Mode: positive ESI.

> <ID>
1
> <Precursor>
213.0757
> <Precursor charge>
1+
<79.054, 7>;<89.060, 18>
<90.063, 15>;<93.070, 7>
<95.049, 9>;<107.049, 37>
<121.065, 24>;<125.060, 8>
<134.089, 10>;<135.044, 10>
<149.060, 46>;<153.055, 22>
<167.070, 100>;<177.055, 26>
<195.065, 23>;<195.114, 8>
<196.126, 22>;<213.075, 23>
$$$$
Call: Composition C10H13O5+; not identified further. RT 1.8 min.
Annotated peaks: m/z 79.054 C6H7+; m/z 89.060 C4H9O2+; m/z 93.070 C7H9+; m/z 95.049 C6H7O+; m/z 107.049 C7H7O+; m/z 121.065 C8H9O+ (C2H4O4 lost); m/z 125.060 C7H9O2+ (C3H4O3 lost); m/z 135.044 C8H7O2+ (C2H6O3 lost); m/z 149.060 C9H9O2+ (CH2O2 + H2O lost); m/z 153.055 C8H9O3+ (C2H4O2 lost); m/z 167.070 C9H11O3+ (CH2O2 lost); m/z 177.055 C10H9O3+ (2 H2O lost); m/z 195.065 C10H11O4+ (H2O lost); m/z 213.075 C10H13O5+ (precursor)

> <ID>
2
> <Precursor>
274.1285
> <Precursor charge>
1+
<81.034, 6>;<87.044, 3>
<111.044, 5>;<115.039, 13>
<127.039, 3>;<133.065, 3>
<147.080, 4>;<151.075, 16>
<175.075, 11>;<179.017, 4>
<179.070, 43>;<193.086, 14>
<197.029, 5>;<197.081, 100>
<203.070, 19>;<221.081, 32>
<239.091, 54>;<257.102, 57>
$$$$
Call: Composition C12H20NO6+; not identified further. RT 2.4 min.
Annotated peaks: m/z 81.034 C5H5O+; m/z 111.044 C6H7O2+; m/z 115.039 C5H7O3+; m/z 147.080 C10H11O+; m/z 151.075 C9H11O2+; m/z 175.075 C11H11O2+ (CH9NO4 lost); m/z 179.070 C10H11O3+ (C2H9NO3 lost); m/z 193.086 C11H13O3+ (CH7NO3 lost); m/z 197.081 C10H13O4+ (C2H7NO2 lost); m/z 203.070 C12H11O3+ (H9NO3 lost); m/z 221.081 C12H13O4+ (2 H2O + NH3 lost); m/z 239.091 C12H15O5+ (H2O + NH3 lost); m/z 257.102 C12H17O6+ (NH3 lost)

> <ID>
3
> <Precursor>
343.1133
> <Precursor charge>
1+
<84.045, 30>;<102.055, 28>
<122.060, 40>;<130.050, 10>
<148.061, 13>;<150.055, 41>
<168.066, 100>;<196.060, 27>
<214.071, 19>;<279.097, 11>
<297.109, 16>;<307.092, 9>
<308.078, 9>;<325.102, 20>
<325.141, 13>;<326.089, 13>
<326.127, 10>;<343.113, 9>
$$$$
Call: Ion C14H19N2O8+, likely [M+H]+ of C14H18N2O8; structure open. Likely class: Carboxylic acids and derivatives. RT 1.3 min.
Annotated peaks: m/z 84.045 C4H6NO+; m/z 102.055 C4H8NO2+; m/z 122.060 C7H8NO+; m/z 130.050 C5H8NO3+; m/z 148.061 C5H10NO4+; m/z 150.055 C8H8NO2+; m/z 168.066 C8H10NO3+; m/z 196.060 C9H10NO4+; m/z 214.071 C9H12NO5+; m/z 279.097 C13H15N2O5+ (CH2O2 + H2O lost); m/z 297.109 C13H17N2O6+ (CH2O2 lost); m/z 307.092 C14H15N2O6+ (2 H2O lost); m/z 325.102 C14H17N2O7+ (H2O lost); m/z 343.113 C14H19N2O8+ (precursor)

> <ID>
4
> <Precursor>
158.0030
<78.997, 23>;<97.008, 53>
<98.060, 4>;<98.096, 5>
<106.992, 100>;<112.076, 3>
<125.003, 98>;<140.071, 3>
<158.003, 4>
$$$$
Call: Unassigned. RT 0.9 min.

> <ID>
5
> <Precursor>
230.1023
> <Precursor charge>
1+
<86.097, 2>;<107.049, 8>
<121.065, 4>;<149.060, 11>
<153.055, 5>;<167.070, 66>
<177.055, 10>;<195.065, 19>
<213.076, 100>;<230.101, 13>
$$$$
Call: Composition C10H16NO5+; not identified further. RT 1.3 min.
Annotated peaks: m/z 107.049 C7H7O+; m/z 149.060 C9H9O2+ (CH7NO3 lost); m/z 153.055 C8H9O3+ (C2H7NO2 lost); m/z 167.070 C9H11O3+ (CH5NO2 lost); m/z 177.055 C10H9O3+ (2 H2O + NH3 lost); m/z 195.065 C10H11O4+ (H2O + NH3 lost); m/z 213.076 C10H13O5+ (NH3 lost); m/z 230.101 C10H16NO5+ (precursor)

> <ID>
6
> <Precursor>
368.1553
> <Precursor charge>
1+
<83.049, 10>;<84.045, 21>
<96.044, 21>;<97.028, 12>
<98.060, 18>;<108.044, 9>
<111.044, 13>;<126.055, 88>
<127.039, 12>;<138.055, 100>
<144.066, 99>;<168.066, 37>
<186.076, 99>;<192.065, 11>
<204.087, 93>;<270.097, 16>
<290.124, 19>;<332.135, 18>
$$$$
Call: Ion C14H26NO10+, likely [M+H]+ of C14H25NO10; structure open. RT 0.9 min.
Annotated peaks: m/z 83.049 C5H7O+; m/z 84.045 C4H6NO+; m/z 96.044 C5H6NO+; m/z 97.028 C5H5O2+; m/z 98.060 C5H8NO+; m/z 108.044 C6H6NO+; m/z 111.044 C6H7O2+; m/z 126.055 C6H8NO2+; m/z 127.039 C6H7O3+; m/z 138.055 C7H8NO2+; m/z 144.066 C6H10NO3+; m/z 168.066 C8H10NO3+; m/z 186.076 C8H12NO4+; m/z 192.065 C10H10NO3+; m/z 204.087 C8H14NO5+; m/z 270.097 C12H16NO6+ (C2H10O4 lost); m/z 290.124 C12H20NO7+ (C2H6O3 lost); m/z 332.135 C14H22NO8+ (2 H2O lost)

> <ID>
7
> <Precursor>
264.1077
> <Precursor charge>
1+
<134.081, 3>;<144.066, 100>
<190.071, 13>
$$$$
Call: Ion C10H18NO7+, likely [M+H]+ of C10H17NO7; structure open. RT 1.3 min.
Possible structures for C10H17NO7 [M+H]+ (probability): CC(O)C(NC(CCCC(=O)O)C(=O)O)C(=O)O: 0.10; 2-acetamido-5-(2,3-dihydroxypropoxy)-5-oxopentanoic acid, CC(=O)NC(CCC(=O)OCC(O)CO)C(=O)O: 0.08; none of these: 0.82
Annotated peaks: m/z 144.066 C6H10NO3+; m/z 190.071 C7H12NO5+ (C3H6O2 lost)

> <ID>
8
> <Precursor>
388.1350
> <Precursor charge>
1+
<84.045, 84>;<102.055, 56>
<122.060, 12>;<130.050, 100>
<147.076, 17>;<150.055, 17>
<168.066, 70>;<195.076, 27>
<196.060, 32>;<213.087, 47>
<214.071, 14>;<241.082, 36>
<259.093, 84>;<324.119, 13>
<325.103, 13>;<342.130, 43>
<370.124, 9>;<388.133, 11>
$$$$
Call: Composition C15H22N3O9+; not identified further. Likely class: Carboxylic acids and derivatives. RT 0.9 min.
Annotated peaks: m/z 84.045 C4H6NO+; m/z 102.055 C4H8NO2+; m/z 122.060 C7H8NO+; m/z 130.050 C5H8NO3+; m/z 147.076 C5H11N2O3+; m/z 150.055 C8H8NO2+; m/z 168.066 C8H10NO3+; m/z 195.076 C9H11N2O3+; m/z 196.060 C9H10NO4+; m/z 213.087 C9H13N2O4+; m/z 214.071 C9H12NO5+; m/z 241.082 C10H13N2O5+; m/z 259.093 C10H15N2O6+; m/z 324.119 C14H18N3O6+ (CH2O2 + H2O lost); m/z 325.103 C14H17N2O7+ (CH5NO2 lost); m/z 342.130 C14H20N3O7+ (CH2O2 lost); m/z 388.133 C15H22N3O9+ (precursor)

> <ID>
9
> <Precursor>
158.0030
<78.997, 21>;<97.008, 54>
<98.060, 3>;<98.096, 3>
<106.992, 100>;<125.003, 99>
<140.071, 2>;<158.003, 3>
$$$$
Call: Unknown. RT 0.8 min.

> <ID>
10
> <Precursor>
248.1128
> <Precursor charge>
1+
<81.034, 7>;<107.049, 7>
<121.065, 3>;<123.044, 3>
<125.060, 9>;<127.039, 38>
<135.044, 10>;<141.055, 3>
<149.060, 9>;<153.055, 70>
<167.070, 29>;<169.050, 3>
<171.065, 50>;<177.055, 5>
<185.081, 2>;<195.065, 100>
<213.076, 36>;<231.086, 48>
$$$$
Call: Ion C10H18NO6+, likely [M+NH4]+ of C10H14O6; structure open. RT 2.4 min.
Annotated peaks: m/z 81.034 C5H5O+; m/z 107.049 C7H7O+; m/z 125.060 C7H9O2+; m/z 127.039 C6H7O3+; m/z 135.044 C8H7O2+; m/z 149.060 C9H9O2+ (CH9NO4 lost); m/z 153.055 C8H9O3+ (C2H9NO3 lost); m/z 167.070 C9H11O3+ (CH7NO3 lost); m/z 171.065 C8H11O4+ (C2H7NO2 lost); m/z 177.055 C10H9O3+ (H9NO3 lost); m/z 195.065 C10H11O4+ (2 H2O + NH3 lost); m/z 213.076 C10H13O5+ (H2O + NH3 lost); m/z 231.086 C10H15O6+ (NH3 lost)

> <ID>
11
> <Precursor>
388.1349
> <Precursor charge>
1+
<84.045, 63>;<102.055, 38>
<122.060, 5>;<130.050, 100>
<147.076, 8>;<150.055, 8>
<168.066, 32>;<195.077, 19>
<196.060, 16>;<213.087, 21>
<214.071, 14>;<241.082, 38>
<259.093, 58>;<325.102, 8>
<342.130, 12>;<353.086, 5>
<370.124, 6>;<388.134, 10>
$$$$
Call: Ion C15H22N3O9+, likely [M+H]+ of C15H21N3O9; structure open. Likely class: Carboxylic acids and derivatives. RT 1.4 min.
Annotated peaks: m/z 84.045 C4H6NO+; m/z 102.055 C4H8NO2+; m/z 122.060 C7H8NO+; m/z 130.050 C5H8NO3+; m/z 147.076 C5H11N2O3+; m/z 150.055 C8H8NO2+; m/z 168.066 C8H10NO3+; m/z 195.077 C9H11N2O3+; m/z 196.060 C9H10NO4+; m/z 213.087 C9H13N2O4+; m/z 214.071 C9H12NO5+; m/z 241.082 C10H13N2O5+; m/z 259.093 C10H15N2O6+; m/z 342.130 C14H20N3O7+ (CH2O2 lost); m/z 370.124 C15H20N3O8+ (H2O lost); m/z 388.134 C15H22N3O9+ (precursor)

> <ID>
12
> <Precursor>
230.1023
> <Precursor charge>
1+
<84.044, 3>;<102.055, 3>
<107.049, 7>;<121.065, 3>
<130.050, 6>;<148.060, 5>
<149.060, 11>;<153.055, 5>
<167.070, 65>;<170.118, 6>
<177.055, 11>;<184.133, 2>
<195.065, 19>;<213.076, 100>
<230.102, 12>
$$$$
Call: Composition C10H16NO5+; not identified further. RT 1.8 min.
Annotated peaks: m/z 107.049 C7H7O+; m/z 130.050 C5H8NO3+; m/z 148.060 C5H10NO4+ (C5H6O lost); m/z 149.060 C9H9O2+ (CH7NO3 lost); m/z 153.055 C8H9O3+ (C2H7NO2 lost); m/z 167.070 C9H11O3+ (CH5NO2 lost); m/z 177.055 C10H9O3+ (2 H2O + NH3 lost); m/z 195.065 C10H11O4+ (H2O + NH3 lost); m/z 213.076 C10H13O5+ (NH3 lost); m/z 230.102 C10H16NO5+ (precursor)

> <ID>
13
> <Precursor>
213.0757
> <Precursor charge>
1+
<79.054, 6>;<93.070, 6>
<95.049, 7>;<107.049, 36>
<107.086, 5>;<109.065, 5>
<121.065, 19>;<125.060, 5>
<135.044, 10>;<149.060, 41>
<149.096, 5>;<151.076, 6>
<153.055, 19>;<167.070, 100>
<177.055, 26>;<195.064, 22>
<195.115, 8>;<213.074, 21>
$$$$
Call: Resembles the [M+H]+ spectrum of Hydroxyphenyllactic acid (O=C(O)C(O)Cc1ccc(O)cc1, m/z 183.0652); the precursor differs by +CH2O. That gives C10H12O5 ([M+H]+). The scaffold is a hypothesis. RT 1.3 min.
Annotated peaks: m/z 79.054 C6H7+; m/z 93.070 C7H9+; m/z 95.049 C6H7O+; m/z 107.049 C7H7O+; m/z 109.065 C7H9O+; m/z 121.065 C8H9O+ (C2H4O4 lost); m/z 125.060 C7H9O2+ (C3H4O3 lost); m/z 135.044 C8H7O2+ (C2H6O3 lost); m/z 149.060 C9H9O2+ (CH2O2 + H2O lost); m/z 153.055 C8H9O3+ (C2H4O2 lost); m/z 167.070 C9H11O3+ (CH2O2 lost); m/z 177.055 C10H9O3+ (2 H2O lost); m/z 195.064 C10H11O4+ (H2O lost); m/z 213.074 C10H13O5+ (precursor)

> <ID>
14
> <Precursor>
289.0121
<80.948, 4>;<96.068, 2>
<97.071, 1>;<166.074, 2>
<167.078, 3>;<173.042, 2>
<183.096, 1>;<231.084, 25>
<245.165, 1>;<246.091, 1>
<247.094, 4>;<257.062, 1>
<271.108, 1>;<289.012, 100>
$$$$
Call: Not annotated. RT 0.7 min.

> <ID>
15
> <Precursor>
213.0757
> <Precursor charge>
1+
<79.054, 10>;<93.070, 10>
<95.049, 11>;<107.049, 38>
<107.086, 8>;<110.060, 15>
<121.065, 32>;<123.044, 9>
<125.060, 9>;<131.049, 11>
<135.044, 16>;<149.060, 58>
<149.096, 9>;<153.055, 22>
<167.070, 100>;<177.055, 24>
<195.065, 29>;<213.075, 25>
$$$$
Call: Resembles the [M+H]+ spectrum of Hydroxyphenyllactic acid (O=C(O)C(O)Cc1ccc(O)cc1, m/z 183.0652); the precursor differs by +CH2O. That gives C10H12O5 ([M+H]+). Treat the relationship as a lead only. RT 2.2 min.
Annotated peaks: m/z 79.054 C6H7+; m/z 93.070 C7H9+; m/z 95.049 C6H7O+; m/z 107.049 C7H7O+; m/z 121.065 C8H9O+ (C2H4O4 lost); m/z 123.044 C7H7O2+ (C3H6O3 lost); m/z 125.060 C7H9O2+ (C3H4O3 lost); m/z 135.044 C8H7O2+ (C2H6O3 lost); m/z 149.060 C9H9O2+ (CH2O2 + H2O lost); m/z 153.055 C8H9O3+ (C2H4O2 lost); m/z 167.070 C9H11O3+ (CH2O2 lost); m/z 177.055 C10H9O3+ (2 H2O lost); m/z 195.065 C10H11O4+ (H2O lost); m/z 213.075 C10H13O5+ (precursor)

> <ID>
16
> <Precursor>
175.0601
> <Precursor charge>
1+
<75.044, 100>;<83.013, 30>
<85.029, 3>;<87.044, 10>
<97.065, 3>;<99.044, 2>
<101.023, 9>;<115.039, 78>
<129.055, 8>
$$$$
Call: Composition C7H11O5+; not identified further. RT 1.9 min.
Annotated peaks: m/z 75.044 C3H7O2+; m/z 83.013 C4H3O2+ (C3H8O3 lost); m/z 87.044 C4H7O2+ (C3H4O3 lost); m/z 101.023 C4H5O3+ (C3H6O2 lost); m/z 115.039 C5H7O3+ (C2H4O2 lost); m/z 129.055 C6H9O3+ (CH2O2 lost)

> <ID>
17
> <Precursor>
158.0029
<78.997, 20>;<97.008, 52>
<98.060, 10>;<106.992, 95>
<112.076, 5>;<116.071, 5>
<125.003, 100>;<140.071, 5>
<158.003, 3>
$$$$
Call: Not annotated. RT 1.1 min.

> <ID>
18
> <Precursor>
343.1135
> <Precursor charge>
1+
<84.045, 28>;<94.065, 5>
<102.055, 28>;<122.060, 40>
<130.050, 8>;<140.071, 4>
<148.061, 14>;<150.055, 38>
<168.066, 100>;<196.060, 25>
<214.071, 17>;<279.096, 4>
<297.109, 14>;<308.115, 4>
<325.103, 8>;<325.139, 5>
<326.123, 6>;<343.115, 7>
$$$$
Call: Ion C14H19N2O8+, likely [M+H]+ of C14H18N2O8; structure open. RT 2.3 min.
Annotated peaks: m/z 84.045 C4H6NO+; m/z 94.065 C6H8N+; m/z 102.055 C4H8NO2+; m/z 122.060 C7H8NO+; m/z 130.050 C5H8NO3+; m/z 148.061 C5H10NO4+; m/z 150.055 C8H8NO2+; m/z 168.066 C8H10NO3+; m/z 196.060 C9H10NO4+; m/z 214.071 C9H12NO5+; m/z 297.109 C13H17N2O6+ (CH2O2 lost); m/z 325.103 C14H17N2O7+ (H2O lost); m/z 343.115 C14H19N2O8+ (precursor)

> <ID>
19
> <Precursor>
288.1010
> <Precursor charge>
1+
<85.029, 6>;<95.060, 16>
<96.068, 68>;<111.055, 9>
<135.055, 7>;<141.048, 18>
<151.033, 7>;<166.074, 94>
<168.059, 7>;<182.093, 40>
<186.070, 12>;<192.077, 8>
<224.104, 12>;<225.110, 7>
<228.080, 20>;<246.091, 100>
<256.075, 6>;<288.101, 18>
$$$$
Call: Ion C11H18N3O4S+, likely [M+H]+ of C11H17N3O4S; structure open. Likely class: Carboxylic acids and derivatives. RT 1.8 min.
Annotated peaks: m/z 85.029 C4H5O2+; m/z 95.060 C5H7N2+; m/z 111.055 C5H7N2O+; m/z 135.055 C7H7N2O+; m/z 141.048 C6H9N2S+; m/z 151.033 C7H7N2S+; m/z 166.074 C8H10N2O2+•; m/z 168.059 C7H10N3S+; m/z 182.093 C8H12N3O2+; m/z 186.070 C7H12N3OS+; m/z 192.077 C9H10N3O2+ (C2H8O2S lost); m/z 228.080 C9H14N3O2S+ (C2H4O2 lost); m/z 246.091 C9H16N3O3S+ (C2H2O lost); m/z 256.075 C10H14N3O3S+ (CH4O lost); m/z 288.101 C11H18N3O4S+ (precursor)

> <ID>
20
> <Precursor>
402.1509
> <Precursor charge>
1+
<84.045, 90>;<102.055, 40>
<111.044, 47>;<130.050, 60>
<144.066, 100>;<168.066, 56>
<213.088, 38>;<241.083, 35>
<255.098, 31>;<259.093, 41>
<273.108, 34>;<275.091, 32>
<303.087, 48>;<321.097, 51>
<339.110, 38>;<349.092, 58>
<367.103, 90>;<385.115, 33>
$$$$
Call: Composition C16H24N3O9+; not identified further. Likely class: Carboxylic acids and derivatives. RT 1.7 min.
Annotated peaks: m/z 84.045 C4H6NO+; m/z 102.055 C4H8NO2+; m/z 111.044 C6H7O2+; m/z 130.050 C5H8NO3+; m/z 144.066 C6H10NO3+; m/z 168.066 C8H10NO3+; m/z 255.098 C11H15N2O5+; m/z 259.093 C10H15N2O6+; m/z 273.108 C11H17N2O6+; m/z 275.091 C15H15O5+

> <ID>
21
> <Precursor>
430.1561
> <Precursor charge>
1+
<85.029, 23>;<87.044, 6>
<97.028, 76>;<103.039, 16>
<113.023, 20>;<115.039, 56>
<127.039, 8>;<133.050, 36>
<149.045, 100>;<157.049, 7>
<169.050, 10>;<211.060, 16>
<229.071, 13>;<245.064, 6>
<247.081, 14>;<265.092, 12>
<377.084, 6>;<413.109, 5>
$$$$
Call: Ion C15H28NO13+, likely [M+NH4]+ of C15H24O13; structure open. RT 0.9 min.
Annotated peaks: m/z 85.029 C4H5O2+; m/z 87.044 C4H7O2+; m/z 97.028 C5H5O2+; m/z 103.039 C4H7O3+; m/z 113.023 C5H5O3+; m/z 115.039 C5H7O3+; m/z 127.039 C6H7O3+; m/z 133.050 C5H9O4+; m/z 149.045 C5H9O5+; m/z 157.049 C7H9O4+; m/z 169.050 C8H9O4+; m/z 211.060 C10H11O5+; m/z 229.071 C10H13O6+; m/z 247.081 C10H15O7+; m/z 265.092 C10H17O8+

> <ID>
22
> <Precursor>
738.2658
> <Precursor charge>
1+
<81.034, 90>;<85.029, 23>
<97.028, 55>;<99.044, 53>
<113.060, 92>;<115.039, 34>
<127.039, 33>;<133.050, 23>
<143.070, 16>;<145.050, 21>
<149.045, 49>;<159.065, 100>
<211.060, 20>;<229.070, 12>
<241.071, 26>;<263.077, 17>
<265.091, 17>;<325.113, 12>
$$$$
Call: Ion C27H48NO22+, likely [M+NH4]+ of C27H44O22; structure open. RT 1.1 min.
Annotated peaks: m/z 81.034 C5H5O+; m/z 85.029 C4H5O2+; m/z 97.028 C5H5O2+; m/z 99.044 C5H7O2+; m/z 113.060 C6H9O2+; m/z 115.039 C5H7O3+; m/z 127.039 C6H7O3+; m/z 133.050 C5H9O4+; m/z 143.070 C7H11O3+; m/z 145.050 C6H9O4+; m/z 149.045 C5H9O5+; m/z 159.065 C7H11O4+; m/z 211.060 C10H11O5+; m/z 229.070 C10H13O6+; m/z 241.071 C11H13O6+; m/z 263.077 C10H15O8+; m/z 265.091 C10H17O8+; m/z 325.113 C12H21O10+

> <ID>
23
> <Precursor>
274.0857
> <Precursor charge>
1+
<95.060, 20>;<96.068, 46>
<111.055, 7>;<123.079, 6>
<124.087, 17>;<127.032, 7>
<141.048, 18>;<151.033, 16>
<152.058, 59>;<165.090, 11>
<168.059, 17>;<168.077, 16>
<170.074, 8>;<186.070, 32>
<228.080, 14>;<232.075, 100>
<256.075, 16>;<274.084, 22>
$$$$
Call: Ion C10H16N3O4S+, likely [M+H]+ of C10H15N3O4S; structure open. Likely class: Carboxylic acids and derivatives. RT 0.9 min.
Annotated peaks: m/z 95.060 C5H7N2+; m/z 111.055 C5H7N2O+; m/z 124.087 C6H10N3+; m/z 127.032 C5H7N2S+; m/z 141.048 C6H9N2S+; m/z 151.033 C7H7N2S+; m/z 152.058 C7H8N2O2+•; m/z 165.090 C8H11N3O+•; m/z 168.059 C7H10N3S+; m/z 168.077 C7H10N3O2+; m/z 170.074 C7H12N3S+; m/z 186.070 C7H12N3OS+ (C3H4O3 lost); m/z 228.080 C9H14N3O2S+ (CH2O2 lost); m/z 232.075 C8H14N3O3S+ (C2H2O lost); m/z 256.075 C10H14N3O3S+ (H2O lost); m/z 274.084 C10H16N3O4S+ (precursor)

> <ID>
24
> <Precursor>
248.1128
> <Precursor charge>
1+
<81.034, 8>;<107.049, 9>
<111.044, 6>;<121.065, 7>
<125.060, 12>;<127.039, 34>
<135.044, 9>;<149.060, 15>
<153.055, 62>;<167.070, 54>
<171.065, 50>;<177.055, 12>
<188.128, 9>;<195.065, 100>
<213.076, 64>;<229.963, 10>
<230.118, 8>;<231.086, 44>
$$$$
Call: Ion C10H18NO6+, likely [M+NH4]+ of C10H14O6; structure open. RT 1.7 min.
Annotated peaks: m/z 81.034 C5H5O+; m/z 107.049 C7H7O+; m/z 111.044 C6H7O2+; m/z 121.065 C8H9O+; m/z 125.060 C7H9O2+; m/z 127.039 C6H7O3+; m/z 135.044 C8H7O2+; m/z 149.060 C9H9O2+ (CH9NO4 lost); m/z 153.055 C8H9O3+ (C2H9NO3 lost); m/z 167.070 C9H11O3+ (CH7NO3 lost); m/z 171.065 C8H11O4+ (C2H7NO2 lost); m/z 177.055 C10H9O3+ (H9NO3 lost); m/z 195.065 C10H11O4+ (2 H2O + NH3 lost); m/z 213.076 C10H13O5+ (H2O + NH3 lost); m/z 231.086 C10H15O6+ (NH3 lost)

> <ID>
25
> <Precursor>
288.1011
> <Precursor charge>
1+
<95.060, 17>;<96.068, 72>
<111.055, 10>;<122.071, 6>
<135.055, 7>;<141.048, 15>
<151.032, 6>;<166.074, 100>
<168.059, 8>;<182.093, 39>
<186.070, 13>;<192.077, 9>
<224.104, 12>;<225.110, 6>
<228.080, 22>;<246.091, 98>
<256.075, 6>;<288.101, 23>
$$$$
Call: Ion C11H18N3O4S+, likely [M+H]+ of C11H17N3O4S; structure open. Likely class: Carboxylic acids and derivatives. RT 1.4 min.
Annotated peaks: m/z 95.060 C5H7N2+; m/z 111.055 C5H7N2O+; m/z 122.071 C6H8N3+; m/z 135.055 C7H7N2O+; m/z 141.048 C6H9N2S+; m/z 151.032 C7H7N2S+; m/z 166.074 C8H10N2O2+•; m/z 168.059 C7H10N3S+; m/z 182.093 C8H12N3O2+; m/z 186.070 C7H12N3OS+; m/z 192.077 C9H10N3O2+ (C2H8O2S lost); m/z 228.080 C9H14N3O2S+ (C2H4O2 lost); m/z 246.091 C9H16N3O3S+ (C2H2O lost); m/z 256.075 C10H14N3O3S+ (CH4O lost); m/z 288.101 C11H18N3O4S+ (precursor)

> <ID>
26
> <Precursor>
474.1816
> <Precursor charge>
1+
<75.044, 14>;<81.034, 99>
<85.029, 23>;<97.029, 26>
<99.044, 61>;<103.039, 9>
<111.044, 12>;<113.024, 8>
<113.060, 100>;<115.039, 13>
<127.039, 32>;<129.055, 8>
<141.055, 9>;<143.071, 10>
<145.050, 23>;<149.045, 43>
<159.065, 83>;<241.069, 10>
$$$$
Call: Ion C17H32NO14+, likely [M+NH4]+ of C17H28O14; structure open. RT 1.0 min.
Annotated peaks: m/z 75.044 C3H7O2+; m/z 81.034 C5H5O+; m/z 85.029 C4H5O2+; m/z 97.029 C5H5O2+; m/z 99.044 C5H7O2+; m/z 103.039 C4H7O3+; m/z 111.044 C6H7O2+; m/z 113.024 C5H5O3+; m/z 113.060 C6H9O2+; m/z 115.039 C5H7O3+; m/z 127.039 C6H7O3+; m/z 129.055 C6H9O3+; m/z 141.055 C7H9O3+; m/z 143.071 C7H11O3+; m/z 145.050 C6H9O4+; m/z 149.045 C5H9O5+; m/z 159.065 C7H11O4+

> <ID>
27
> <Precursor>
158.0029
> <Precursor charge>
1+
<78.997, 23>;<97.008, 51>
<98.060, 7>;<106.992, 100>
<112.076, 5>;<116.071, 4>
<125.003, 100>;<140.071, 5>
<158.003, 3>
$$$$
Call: No annotation. RT 1.0 min.

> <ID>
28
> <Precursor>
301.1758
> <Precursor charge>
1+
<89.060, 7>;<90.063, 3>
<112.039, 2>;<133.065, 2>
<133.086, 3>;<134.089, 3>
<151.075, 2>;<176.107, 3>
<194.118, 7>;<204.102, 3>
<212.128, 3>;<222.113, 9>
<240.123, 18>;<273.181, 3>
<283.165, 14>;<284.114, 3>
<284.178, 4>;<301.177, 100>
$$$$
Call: Formula C14H24N2O5 ([M+H]+), rings plus double bonds: 4. No structure assigned. RT 2.2 min.
Annotated peaks: m/z 89.060 C4H9O2+; m/z 112.039 C5H6NO2+; m/z 133.065 C9H9O+; m/z 133.086 C6H13O3+; m/z 151.075 C9H11O2+; m/z 176.107 C11H14NO+; m/z 194.118 C11H16NO2+; m/z 204.102 C12H14NO2+ (C2H11NO3 lost); m/z 212.128 C11H18NO3+ (C3H7NO2 lost); m/z 222.113 C12H16NO3+ (C2H9NO2 lost); m/z 240.123 C12H18NO4+ (C2H7NO lost); m/z 273.181 C13H25N2O4+ (CO lost); m/z 283.165 C14H23N2O4+ (H2O lost); m/z 301.177 C14H25N2O5+ (precursor)

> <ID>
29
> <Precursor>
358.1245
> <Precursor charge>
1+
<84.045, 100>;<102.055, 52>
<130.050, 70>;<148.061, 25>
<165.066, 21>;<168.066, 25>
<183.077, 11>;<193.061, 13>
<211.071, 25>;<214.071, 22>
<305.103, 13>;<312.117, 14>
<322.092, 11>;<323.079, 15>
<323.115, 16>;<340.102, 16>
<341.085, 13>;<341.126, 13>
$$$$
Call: Ion C14H20N3O8+, likely [M+H]+ of C14H19N3O8; structure open. RT 1.3 min.
Annotated peaks: m/z 84.045 C4H6NO+; m/z 102.055 C4H8NO2+; m/z 130.050 C5H8NO3+; m/z 148.061 C5H10NO4+; m/z 165.066 C8H9N2O2+; m/z 168.066 C8H10NO3+; m/z 183.077 C8H11N2O3+; m/z 193.061 C9H9N2O3+; m/z 211.071 C9H11N2O4+; m/z 214.071 C9H12NO5+

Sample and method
Source given for the study: environmental samples
MS platform: Q Exactive
Preparation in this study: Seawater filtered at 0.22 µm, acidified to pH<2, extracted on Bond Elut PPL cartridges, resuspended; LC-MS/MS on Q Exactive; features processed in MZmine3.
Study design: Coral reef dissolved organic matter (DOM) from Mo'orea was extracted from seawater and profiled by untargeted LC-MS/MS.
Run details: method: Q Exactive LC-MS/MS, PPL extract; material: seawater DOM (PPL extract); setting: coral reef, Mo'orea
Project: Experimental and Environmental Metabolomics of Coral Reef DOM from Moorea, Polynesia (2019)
